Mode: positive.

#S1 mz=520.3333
Major, > 25 % at m/z 89.0602 [C4H9O2+ (piece *CCOCCO)]; 133.0861 [C6H13O3+ (piece *CCOCCOCCO)]; 177.1122 [C8H17O4+ (piece *CCOCCOCCOCCO)].
Moderate, 5–25 % at m/z 87.0446 [C4H7O2+]; 131.0705 [C6H11O3+]; 217.0861; 221.1383 [C10H21O5+ (piece *CCOCCOCCOCCOCCO)]; 503.3056 [C22H47O12+ loss of NH3].
Minor, ≤ 5 % at m/z 175.0966 [C8H15O4+]; 265.1638; 283.1744; 303.3225; 459.2797.
Interpretation: undecaethylene glycol, C22H46O12, [M+NH4]+, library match (level 2). SMILES OCCOCCOCCOCCOCCOCCOCCOCCOCCOCCOCCO A positional isomer or stereoisomer could give the same spectrum. (Organooxygen compounds). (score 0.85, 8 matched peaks). RT = 3.5 min

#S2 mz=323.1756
Major, > 25 % at m/z 144.0809 [C10H10N+ loss of C10H13NO2]; 323.1753 [C20H23N2O2+ precursor].
Moderate, 5–25 % at m/z 151.0756 [C9H11O2+ loss of C11H12N2]; 173.1075 [C11H13N2+ loss of C9H10O2].
Minor, ≤ 5 % at m/z 54.0612; 79.0546; 89.8914; 123.9773; 159.9966; 221.2708; 248.1426; 267.9074.
Interpretation: The ion is C20H23N2O2+. (p = 1.00). RT = 3.6 min

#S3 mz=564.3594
Major, > 25 % at m/z 89.0602 [C4H9O2+ (piece *CCOCCO)]; 133.0861 [C6H13O3+ (piece *CCOCCOCCO)]; 177.1121 [C8H17O4+ (piece *CCOCCOCCOCCO)].
Moderate, 5–25 % at m/z 87.0446 [C4H7O2+]; 216.8825; 221.1377 [C10H21O5+ (piece *CCOCCOCCOCCOCCO)]; 547.3306.
Minor, ≤ 5 % at m/z 131.0702 [C6H11O3+]; 175.0962 [C8H15O4+]; 303.3360; 309.1927; 503.3045.
Interpretation: C24H50O13, seen as [M+NH4]+. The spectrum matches dodecaethylene glycol, OCCOCCOCCOCCOCCOCCOCCOCCOCCOCCOCCOCCO (MSI level 2). Class: Organic oxygen compounds / Organooxygen compounds. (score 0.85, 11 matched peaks). RT = 3.7 min

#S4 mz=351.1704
Major, > 25 % at m/z 319.1440 [C20H19N2O2+ loss of CH4O]; 351.1704 [C21H23N2O3+ precursor].
Moderate, 5–25 % at m/z 144.0808 [C10H10N+]; 228.1017 [C14H14NO2+ loss of C7H9NO]; 230.1175 [C14H16NO2+ loss of C7H7NO].
Minor, ≤ 5 % at m/z 50.9881; 101.0606; 166.9648; 170.0963 [C12H12N+ loss of C9H11NO3]; 173.1071 [C11H13N2+ loss of C10H10O3]; 174.1128 [C8H16NO3+ loss of C13H7N]; 194.8308; 202.0857 [C12H12NO2+ loss of C9H11NO]; 291.1487 [C19H19N2O+ loss of C2H4O2]; 319.1012.
Interpretation: The ion is C21H23N2O3+. (p = 1.00). RT = 3.8 min

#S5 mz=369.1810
Major, > 25 % at m/z 144.0810 [C10H10N+]; 369.1807 [C21H25N2O4+ precursor].
Moderate, 5–25 % at m/z 150.0917 [C9H12NO+]; 173.1076 [C11H13N2+ loss of C10H12O4]; 309.1597 [C19H21N2O2+ loss of C2H4O2]; 337.1549 [C20H21N2O3+ loss of CH4O]; 351.1707 [C21H23N2O3+ loss of H2O].
Minor, ≤ 5 % at m/z 165.0548 [C9H9O3+]; 170.0966 [C12H12N+ loss of C9H13NO4]; 171.0918 [C11H11N2+ loss of C10H14O4]; 197.0808 [C10H13O4+ loss of C11H12N2]; 218.8802; 228.1024 [C14H14NO2+ loss of C7H11NO2]; 230.1185 [C14H16NO2+ loss of C7H9NO2]; 255.1137 [C15H15N2O2+ loss of C6H10O2]; 291.1487 [C19H19N2O+ loss of C2H6O3]; 310.1669; 319.1438 [C20H19N2O2+ loss of CH6O2].
Interpretation: C21H25N2O4+; most likely C21H24N2O4 as [M+H]+. No structure assigned. (p = 0.87). RT = 3.8 min

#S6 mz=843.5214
Major, > 25 % at m/z 142.1227 [C8H16NO+ (piece *C1CCC(N(C)C)C(C)O1)]; 145.0860 [C7H13O3+ (piece *C1CC(C)(O)C(O)C(C)O1)]; 174.1125 [C8H16NO3+]; 843.5212 [C43H75N2O14+ precursor].
Moderate, 5–25 % at m/z 83.0497 [C5H7O+]; 101.0601 [C5H9O2+]; 127.0755 [C7H11O2+]; 318.1911 [C15H28NO6+ (piece *C1OC(C)C(OC2CC(C)(O)C(O)C(C)O2)C(N(C)C)C1O)]; 540.3168 [C28H46NO9+]; 684.3949; 699.4425 [C36H63N2O11+ loss of C7H12O3].
Minor, ≤ 5 % at m/z 132.1021; 156.1020 [C8H14NO2+]; 276.1806; 522.3061 [C28H44NO8+].
Interpretation: [M+H]+ of Spiramycin (C43H74N2O14); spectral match. COC1C(O)CC(=O)OC(C)CC=CC=CC(OC2CCC(N(C)C)C(C)O2)C(C)CC(CC=O)C1OC1OC(C)C(OC2CC(C)(O)C(O)C(C)O2)C(N(C)C)C1O. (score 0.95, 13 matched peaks). RT = 3.9 min

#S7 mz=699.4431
Major, > 25 % at m/z 174.1126 [C8H16NO3+].
Moderate, 5–25 % at m/z 142.1228 [C8H16NO+]; 156.1021 [C8H14NO2+]; 540.3171.
Minor, ≤ 5 % at m/z 132.1022 [C6H14NO2+]; 522.3072.
Interpretation: C36H62N2O11, [M+H]+: N(C)(C)C1C(O)C(C)OC(OC2C(CC=O)CC(C)C(OC3CCC(N(C)C)C(C)O3)C=CC=CCC(C)OC(=O)CC(O)C2OC)C1O or an isomer (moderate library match). RT = 3.9 min

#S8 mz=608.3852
Major, > 25 % at m/z 89.0602 [C4H9O2+]; 133.0860 [C6H13O3+]; 177.1121 [C8H17O4+].
Moderate, 5–25 % at m/z 87.0445 [C4H7O2+]; 131.0702; 217.9823; 221.1387 [C10H21O5+]; 591.3595.
Minor, ≤ 5 % at m/z 175.0963; 219.1221 [C10H19O5+]; 265.1640 [C12H25O6+]; 303.3295; 608.3786 [C26H58NO14+ precursor].
Interpretation: Level 3: C26H54O14 | [M+NH4]+ | HO-PEG13-OH or isomer | OCCOCCOCCOCCOCCOCCOCCOCCOCCOCCOCCOCCOCCO. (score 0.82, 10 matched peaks). RT = 3.9 min

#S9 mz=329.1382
Major, > 25 % at m/z 221.1325 [C17H17+ loss of C2H4O5]; 239.1429 [C17H19O+ loss of C2H2O4]; 265.1223 [C18H17O2+ loss of CH2O2 + H2O]; 267.1378 [C18H19O2+ loss of CH2O3]; 283.1327 [C18H19O3+ loss of CH2O2]; 311.1276 [C19H19O4+ loss of H2O]; 329.1388 [C19H21O5+ precursor].
Moderate, 5–25 % at m/z 95.0496 [C6H7O+]; 193.1013 [C15H13+ loss of C4H8O5]; 209.1322 [C16H17+ loss of C3H4O5]; 237.1274 [C17H17O+ loss of C2H4O4]; 241.1225 [C16H17O2+ loss of C3H4O3]; 255.1023 [C16H15O3+ loss of C3H6O2]; 255.1380 [C17H19O2+ loss of C2H2O3]; 285.1485 [C18H21O3+ loss of CO2]; 301.1429 [C18H21O4+ loss of CO].
Minor, ≤ 5 % at m/z 195.1166 [C15H15+ loss of C4H6O5]; 209.0969.
Interpretation: The ion is C19H21O5+. (p = 1.00). RT = 3.9 min

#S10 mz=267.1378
Major, > 25 % at m/z 221.1324 [C17H17+ loss of CH2O2]; 223.1481 [C17H19+ loss of CO2]; 267.1374 [C18H19O2+ precursor].
Moderate, 5–25 % at m/z 179.0856 [C14H11+ loss of C4H8O2]; 181.1012 [C14H13+ loss of C4H6O2]; 193.1013 [C15H13+ loss of C3H6O2]; 195.1168 [C15H15+ loss of C3H4O2]; 208.1244; 211.1118 [C15H15O+ loss of C3H4O]; 225.1273 [C16H17O+ loss of C2H2O]; 239.1424 [C17H19O+ loss of CO]; 249.1274 [C18H17O+ loss of H2O].
Minor, ≤ 5 % at m/z 131.0856; 143.0858; 155.0853; 194.1092; 197.1328 [C15H17+ loss of C3H2O2]; 206.1088.
Interpretation: The ion is C18H19O2+. (p = 1.00). RT = 3.9 min

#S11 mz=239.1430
Major, > 25 % at m/z 193.1012 [C15H13+ loss of C2H6O]; 221.1325 [C17H17+ loss of H2O]; 239.1430 [C17H19O+ precursor].
Moderate, 5–25 % at m/z 155.0855 [C12H11+ loss of C5H8O]; 179.0856 [C14H11+ loss of C3H8O]; 180.0934 [C14H12+•]; 206.1090.
Minor, ≤ 5 % at m/z 95.0495; 143.0856; 169.1014; 192.0934; 195.1171 [C15H15+ loss of C2H4O]; 197.1325; 211.1480 [C16H19+ loss of CO].
Interpretation: The ion is C17H19O+. (p = 1.00). RT = 3.9 min

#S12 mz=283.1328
Major, > 25 % at m/z 209.0964 [C15H13O+ loss of C3H6O2]; 237.1273 [C17H17O+ loss of CH2O2]; 265.1223 [C18H17O2+ loss of H2O]; 283.1329 [C18H19O3+ precursor].
Moderate, 5–25 % at m/z 193.1013 [C15H13+ loss of C3H6O3]; 195.1169 [C15H15+ loss of C3H4O3]; 209.1314; 219.1168 [C17H15+ loss of CH2O2 + H2O]; 221.1325 [C17H17+ loss of CH2O3]; 223.1117 [C16H15O+ loss of C2H4O2]; 237.0912; 255.1015 [C16H15O3+ loss of C2H4]; 255.1376 [C17H19O2+ loss of CO].
Minor, ≤ 5 % at m/z 169.1011 [C13H13+ loss of C5H6O3]; 227.1430 [C16H19O+ loss of C2O2]; 239.1427 [C17H19O+ loss of CO2]; 241.1230 [C16H17O2+ loss of C2H2O]; 247.1112.
Interpretation: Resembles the [M+H-H2O]+ spectrum of Gibberellic acid (C=C1CC23CC1(O)CCC2C12C=CC(O)C(C)(C(=O)O1)C2C3C(=O)O, m/z 329.1384); the precursor differs by -CH2O2. That gives C18H19O3+. The formula is firmer than the structure. May be an in-source fragment of S9. RT = 3.9 min

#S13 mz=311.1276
Major, > 25 % at m/z 201.0910 [C13H13O2+ loss of C6H6O2]; 311.1276 [C19H19O4+ precursor].
Moderate, 5–25 % at m/z 95.0496 [C6H7O+]; 111.0444 [C6H7O2+]; 131.0857 [C10H11+ loss of C9H8O4]; 173.0962 [C12H13O+ loss of C7H6O3]; 209.1324 [C16H17+ loss of C3H2O4]; 221.1326 [C17H17+ loss of C2H2O4]; 237.1275 [C17H17O+ loss of C2H2O3]; 265.1223 [C18H17O2+ loss of CH2O2]; 267.1380 [C18H19O2+ loss of CO2]; 283.1326 [C18H19O3+ loss of CO].
Minor, ≤ 5 % at m/z 157.1015 [C12H13+ loss of C7H6O4]; 159.0806 [C11H11O+ loss of C8H8O3]; 195.1169 [C15H15+ loss of C4H4O4]; 209.0977; 219.1168 [C17H15+ loss of C2H4O4]; 239.1433 [C17H19O+ loss of C2O3].
Interpretation: The ion is C19H19O4+. (p = 1.00). RT = 4.0 min

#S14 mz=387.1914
Major, > 25 % at m/z 387.1913 [C21H27N2O5+ precursor].
Moderate, 5–25 % at m/z 144.0809 [C10H10N+]; 256.1184 [C12H18NO5+ loss of C9H9N]; 288.1231 [C16H18NO4+ loss of C5H9NO]; 369.1810 [C21H25N2O4+ loss of H2O].
Minor, ≤ 5 % at m/z 200.1072 [C13H14NO+ loss of C8H13NO4]; 226.1077 [C11H16NO4+ loss of C10H11NO]; 228.1018 [C14H14NO2+ loss of C7H13NO3]; 243.1495 [C15H19N2O+ loss of C6H8O4]; 244.1186 [C11H18NO5+ loss of C10H9N]; 267.1490 [C17H19N2O+ loss of C4H8O4]; 270.1123 [C16H16NO3+ loss of C5H11NO2]; 283.1457; 299.1405; 309.1596 [C19H21N2O2+ loss of C2H6O3]; 327.1714 [C19H23N2O3+ loss of C2H4O2]; 341.1875; 351.1709 [C21H23N2O3+ loss of 2 H2O].
Interpretation: C21H27N2O5+; most likely C21H26N2O5 as [M+H]+. No structure assigned. (p = 0.94). RT = 4.0 min

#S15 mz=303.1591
Major, > 25 % at m/z 239.1429 [C17H19O+ loss of CH2O2 + H2O]; 241.1587 [C17H21O+ loss of CH2O3]; 257.1534 [C17H21O2+ loss of CH2O2]; 285.1485 [C18H21O3+ loss of H2O]; 303.1593 [C18H23O4+ precursor].
Moderate, 5–25 % at m/z 218.1423; 223.1484 [C17H19+ loss of CH4O4]; 259.1329 [C16H19O3+ loss of C2H4O]; 267.1385 [C18H19O2+ loss of 2 H2O].
Minor, ≤ 5 % at m/z 145.1020 [C11H13+ loss of C7H10O4]; 157.1010; 169.1010; 211.1120 [C15H15O+ loss of C3H8O3]; 213.1284; 221.1326 [C17H17+ loss of CH6O4]; 229.1205; 257.1229; 285.1838.
Interpretation: The ion is C18H23O4+. (p = 1.00). RT = 4.0 min

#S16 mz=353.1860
Major, > 25 % at m/z 144.0808 [C10H10N+]; 173.1074 [C11H13N2+ loss of C10H12O3]; 353.1860 [C21H25N2O3+ precursor].
Moderate, 5–25 % at m/z 181.0858 [C10H13O3+ loss of C11H12N2]; 293.1650 [C19H21N2O+ loss of C2H4O2]; 321.1594 [C20H21N2O2+ loss of CH4O].
Minor, ≤ 5 % at m/z 55.9489; 109.0027; 109.0651 [C7H9O+]; 133.9468; 149.0598 [C9H9O2+]; 228.1019 [C14H14NO2+ loss of C7H11NO]; 230.1130; 309.0031; 327.0117.
Interpretation: C21H25N2O3+; most likely C21H24N2O3 as [M+H]+. No structure assigned. (p = 0.93). RT = 4.1 min.
Possible structures for C21H24N2O3 [M+H]+ (probability): CCC1=CC2(C(=O)OC)CC3CN(CCc4c2[nH]c2ccccc42)OC13: 0.08 | 3-oxo-coronaridine, CCC1CC2CC3(C(=O)OC)c4[nH]c5ccccc5c4CCN(C2=O)C13: 0.06 | CCC(C=O)=CC1CN2CCc3c([nH]c4ccccc34)C2(C(=O)OC)C1: 0.05 | COC(=O)C12COC(C)C3=CCCN(CCc4c1[nH]c1ccccc41)C32: 0.03 | none of these: 0.78

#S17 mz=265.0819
Major, > 25 % at m/z 164.0342 [C8H6NO3+ loss of C4H7NO2]; 237.0868 [C11H13N2O4+ loss of CO].
Moderate, 5–25 % at m/z 136.0394 [C7H6NO2+ loss of C5H7NO3]; 182.0446 [C8H8NO4+ loss of C4H5NO]; 209.0920 [C10H13N2O3+ loss of C2O2]; 219.0766 [C11H11N2O3+ loss of CH2O2].
Minor, ≤ 5 % at m/z 74.0608; 221.0561 [C10H9N2O4+ loss of C2H4O]; 265.0803 [C12H13N2O5+ precursor].
Interpretation: C12H13N2O5+; most likely C12H12N2O5 as [M+H]+. No structure assigned. (p = 0.70). RT = 4.2 min.
Possible structures (probability): Streptomyceamide B, CC1OC(=O)c2cccc(NC=O)c2OC(=O)C1N as [M+H]+: 0.20 | CC1OC(=O)C1NC(=O)c1cccc(NC=O)c1O as [M+H]+ (in silico): 0.09 | N-(3-formamido-2-hydroxybenzoyl)-l-threonine, CC(O)C(NC(=O)c1cccc(NC=O)c1O)C(=O)O as [M+H-H2O]+: 0.06 | none of these: 0.65

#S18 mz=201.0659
Major, > 25 % at m/z 118.0654 [C8H8N+ loss of C3HNO2]; 145.0761 [C9H9N2+ loss of C2O2]; 201.0660 [C11H9N2O2+ precursor].
Moderate, 5–25 % at m/z 173.0709 [C10H9N2O+ loss of CO].
Minor, ≤ 5 % at m/z 91.0546 [C7H7+ loss of C4H2N2O2]; 96.9399; 128.1433; 128.9508; 146.0601 [C9H8NO+ loss of C2HNO]; 155.9745; 177.9567; 190.9837; 196.0201.
Interpretation: The ion is C11H9N2O2+. (p = 1.00). RT = 4.4 min

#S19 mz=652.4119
Major, > 25 % at m/z 89.0602 [C4H9O2+]; 133.0860 [C6H13O3+]; 177.1122 [C8H17O4+].
Moderate, 5–25 % at m/z 87.0443 [C4H7O2+]; 131.0703 [C6H11O3+]; 175.0961 [C8H15O4+]; 221.1378 [C10H21O5+]; 635.3828.
Minor, ≤ 5 % at m/z 92.0637; 109.1052; 201.7666; 484.9082.
Interpretation: Formula C28H58O15, ion [M+NH4]+. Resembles HO-PEG14-OH (OCCOCCOCCOCCOCCOCCOCCOCCOCCOCCOCCOCCOCCOCCO) but not peak for peak; possibly an isomer. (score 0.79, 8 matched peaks). RT = 4.4 min

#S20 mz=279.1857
Major, > 25 % at m/z 144.0808 [C10H10N+ loss of C9H13N]; 279.1855 [C19H23N2+ precursor].
Moderate, 5–25 % at m/z 107.0859 [C8H11+ loss of C11H12N2]; 173.1074 [C11H13N2+ loss of C8H10].
Minor, ≤ 5 % at m/z 79.0547; 236.1431; 248.1433 [C18H18N+ loss of CH5N].
Interpretation: C19H23N2+; most likely C19H22N2 as [M+H]+. No structure assigned. (p = 0.90). RT = 4.4 min.
Possible structures for C19H22N2 [M+H]+ (probability): CCC1=CC2CC3c4[nH]c5ccccc5c4CCN(C2)C13: 0.33 | CCC12C=CC3C(C1)c1[nH]c4ccccc4c1CCN3C2: 0.06 | CC1=CCC2C(C1)CN1CCc3c([nH]c4ccccc34)C21: 0.05 | CCC1=CC2CCC1N1CCc3c([nH]c4ccccc34)C21 (in silico): 0.03 | none of these: 0.53

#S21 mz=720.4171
Major, > 25 % at m/z 174.1125 [C8H16NO3+]; 720.4152 [C35H62NO14+ precursor].
Moderate, 5–25 % at m/z 101.0601 [C5H9O2+]; 145.0862 [C7H13O3+]; 218.9664; 218.9896; 318.1919 [C15H28NO6+]; 558.3287 [C28H48NO10+ loss of C7H14O4]; 702.4028.
Minor, ≤ 5 % at m/z 78.9290; 81.0259; 83.0495 [C5H7O+]; 83.0972; 101.0538; 127.0755 [C7H11O2+]; 132.1028 [C6H14NO2+]; 156.1018; 540.3154.
Interpretation: C35H62NO14+; most likely C35H61NO14 as [M+H]+. No structure assigned. (p = 0.91). RT = 4.5 min

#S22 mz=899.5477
Major, > 25 % at m/z 174.1126 [C8H16NO3+]; 899.5476 [C46H79N2O15+ precursor].
Moderate, 5–25 % at m/z 83.0496 [C5H7O+]; 101.0601 [C5H9O2+]; 127.0754 [C7H11O2+]; 142.1230 [C8H16NO+]; 145.0860 [C7H13O3+]; 318.1918 [C15H28NO6+]; 596.3424 [C31H50NO10+]; 740.4152; 755.4642.
Minor, ≤ 5 % at m/z 132.1024; 156.1014; 374.2006; 405.2313; 713.0458; 874.9740.
Interpretation: C46H79N2O15+; most likely C46H78N2O15 as [M+H]+. No structure assigned. (p = 0.98). RT = 4.5 min.
Possible structures for C46H78N2O15 [M+H]+ (probability): Spiramycin III, CCC(=O)OC1CC(=O)OC(C)CC=CC=CC(OC2CCC(N(C)C)C(C)O2)C(C)CC(CC=O)C(OC2OC(C)C(OC3CC(C)(O)C(O)C(C)O3)C(N(C)C)C2O)C1OC: 0.47 | CCC(=O)OC1CC(=O)OC(C)CC=CC=CC(OC2CCC(N(C)C)C(C)O2)C(C)CC(OC=O)C(OC2OC(C)C(OC3CC(C)(O)C(O)C(C)O3)C(N(C)C)C2O)C1CC: 0.09 | COC1C(OC(C)=O)CC(=O)OC(C)CC=CC=CC(OC2CCC(N(C)C)C(C)O2)C(C)CC(CC=O)C1OC1OC(C)C(OC2CC(C)(OC)C(O)C(C)O2)C(N(C)C)C1O (in silico): 0.04 | CCC(=O)OC1C(OC2C(CC=O)CC(C)C(OC3CCC(N(C)C)C(C)O3)C=CC=CCC(C)OC(=O)CC(O)C2OC)OC(C)C(OC2CC(C)(O)C(O)C(C)O2)C1N(C)C: 0.03 | none of these: 0.37

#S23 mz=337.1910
Major, > 25 % at m/z 144.0806 [C10H10N+ loss of C11H15NO2]; 173.1072 [C11H13N2+ loss of C10H12O2]; 337.1904 [C21H25N2O2+ precursor].
Moderate, 5–25 % at m/z 93.0703 [C7H9+]; 165.0909 [C10H13O2+ loss of C11H12N2].
Interpretation: The ion is C21H25N2O2+. (p = 1.00). RT = 4.6 min

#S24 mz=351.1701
Major, > 25 % at m/z 228.1017 [C14H14NO2+ loss of C7H9NO]; 351.1686 [C21H23N2O3+ precursor].
Moderate, 5–25 % at m/z 144.0808 [C10H10N+]; 187.1233 [C12H15N2+ loss of C9H8O3]; 244.0968 [C14H14NO3+ loss of C7H9N].
Minor, ≤ 5 % at m/z 156.0188; 168.0812 [C12H10N+ loss of C9H13NO3]; 225.2712.
Interpretation: C21H23N2O3+; most likely C21H22N2O3 as [M+H]+. No structure assigned. (p = 0.70). RT = 4.6 min.
Possible structures (probability): Mitraphylline, COC(=O)C1=COC(C)C2CN3CCC4(C(=O)Nc5ccccc54)C3CC12 as [M+H-H2O]+: 0.11 | CCC12C=CC(=O)N3CCC4(C(=C(C(=O)OC)C1)Nc1ccccc14)C32 as [M+H]+: 0.04 | none of these: 0.85

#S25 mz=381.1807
Major, > 25 % at m/z 122.0966 [C8H12N+]; 228.1018 [C14H14NO2+ loss of C8H11NO2]; 335.1751 [C21H23N2O2+ loss of CH2O2].
Moderate, 5–25 % at m/z 381.1805 [C22H25N2O4+ precursor].
Interpretation: C22H25N2O4+; most likely C22H24N2O4 as [M+H]+. No structure assigned. (p = 0.83). RT = 4.6 min

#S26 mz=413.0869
Major, > 25 % at m/z 321.0756 [C19H13O5+ loss of C2H4O4]; 349.0710 [C20H13O6+ loss of CH2O2 + H2O]; 367.0809 [C20H15O7+ loss of CH2O2]; 377.0655 [C21H13O7+ loss of 2 H2O]; 395.0761 [C21H15O8+ loss of H2O].
Moderate, 5–25 % at m/z 174.1135; 320.0682; 325.0727; 337.0717 [C19H13O6+ loss of C2H4O3]; 339.0883; 351.0882; 353.0649 [C19H13O7+ loss of C2H4O2]; 413.0853 [C21H17O9+ precursor].
Minor, ≤ 5 % at m/z 55.0726; 127.9096; 373.1925; 383.1914; 383.6971.
Interpretation: The ion is C21H17O9+. (p = 1.00). RT = 4.8 min

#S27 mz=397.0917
Major, > 25 % at m/z 321.0756 [C19H13O5+ loss of C2H4O3]; 361.0703 [C21H13O6+ loss of 2 H2O].
Moderate, 5–25 % at m/z 333.0756 [C20H13O5+ loss of CH2O2 + H2O]; 379.0812 [C21H15O7+ loss of H2O].
Minor, ≤ 5 % at m/z 346.0473; 351.0869; 397.0922 [C21H17O8+ precursor].
Interpretation: The ion is C21H17O8+. Class: Naphthacenes. (p = 1.00). RT = 4.8 min

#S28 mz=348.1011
Major, > 25 % at m/z 158.0271 [C6H8NO2S+ loss of C10H10N2O2].
Moderate, 5–25 % at m/z 114.0550 [C5H8NO2+]; 160.0428 [C6H10NO2S+ loss of C10H8N2O2]; 191.0816 [C10H11N2O2+ loss of C6H7NO2S]; 348.0987 [C16H18N3O4S+ precursor].
Minor, ≤ 5 % at m/z 57.8880; 64.0140; 154.0327; 303.3262.
Interpretation: C16H18N3O4S+; most likely C16H17N3O4S as [M+H]+. No structure assigned. Class: Lactams. (p = 0.98). RT = 4.8 min

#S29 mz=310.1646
Major, > 25 % at m/z 200.0917 [C9H14NO4+ loss of C7H10O]; 310.1645 [C16H24NO5+ precursor].
Moderate, 5–25 % at m/z 111.0443 [C6H7O2+ loss of C10H17NO3]; 170.0811 [C8H12NO3+ loss of C8H12O2]; 182.0812 [C9H12NO3+ loss of C7H12O2]; 250.1436 [C14H20NO3+ loss of C2H4O2]; 278.1385 [C15H20NO4+ loss of CH4O].
Minor, ≤ 5 % at m/z 81.0705; 111.0806; 124.0757; 140.0707 [C7H10NO2+ loss of C9H14O3]; 142.0863 [C7H12NO2+ loss of C9H12O3]; 168.0653; 232.1332 [C14H18NO2+ loss of C2H6O3]; 260.1282 [C15H18NO3+ loss of CH6O2]; 292.1538.
Interpretation: The ion is C16H24NO5+. Class: Carboxylic acids and derivatives. (p = 0.99). RT = 4.9 min

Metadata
Instrument: Q Exactive HF
Preparation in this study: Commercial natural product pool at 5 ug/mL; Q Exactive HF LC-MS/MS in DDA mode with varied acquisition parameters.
Method: DDA, NCE 20
Dose: 5 ug/mL
Material: commercial natural products pool
Dataset: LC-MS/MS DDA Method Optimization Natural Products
